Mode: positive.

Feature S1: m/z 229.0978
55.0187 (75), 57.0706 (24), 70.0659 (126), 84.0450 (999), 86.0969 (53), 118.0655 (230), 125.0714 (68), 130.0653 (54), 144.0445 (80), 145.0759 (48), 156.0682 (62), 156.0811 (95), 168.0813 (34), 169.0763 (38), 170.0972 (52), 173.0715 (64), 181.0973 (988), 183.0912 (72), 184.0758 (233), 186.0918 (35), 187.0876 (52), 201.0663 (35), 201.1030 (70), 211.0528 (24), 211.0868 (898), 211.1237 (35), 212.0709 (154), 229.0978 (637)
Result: Best ion formula, uncertain: C13H13N2O2+. (p = 0.81). tR 118 s.
Possible structures for C13H12N2O2 [M+H]+ (probability): 0.10 N-(2-ethynylphenyl)-5-oxopyrrolidine-2-carboxamide, C#Cc1ccccc1NC(=O)C1CCC(=O)N1; 0.90 something else
Peaks: 55.0187: C3H3O+ (loss of C10H10N2O); 70.0659: C4H8N+ (loss of C9H5NO2); 84.0450: C4H6NO+ (loss of C9H7NO); 118.0655: C8H8N+ (loss of C5H5NO2); 125.0714: C6H9N2O+ (loss of C7H4O); 130.0653: C9H8N+ (loss of C4H5NO2); 144.0445: C9H6NO+ (loss of C4H7NO); 145.0759: C9H9N2+ (loss of C4H4O2); 156.0811: C11H10N+ (loss of C2H3NO2); 170.0972: C12H12N+ (loss of CHNO2); 173.0715: C10H9N2O+ (loss of C3H4O); 183.0912: C12H11N2+ (loss of CH2O2); 184.0758: C12H10NO+ (loss of CH3NO); 187.0876: C11H11N2O+ (loss of C2H2O); 201.1030: C12H13N2O+ (loss of CO); 211.0868: C13H11N2O+ (loss of H2O); 212.0709: C13H10NO2+ (loss of NH3); 229.0978: C13H13N2O2+ (precursor)

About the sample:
Organism or sample type: Bacillus subtilis
This injection: treatment: untreated control
Dataset: ChemProp2-Xenobiotic Metabolism
Tags: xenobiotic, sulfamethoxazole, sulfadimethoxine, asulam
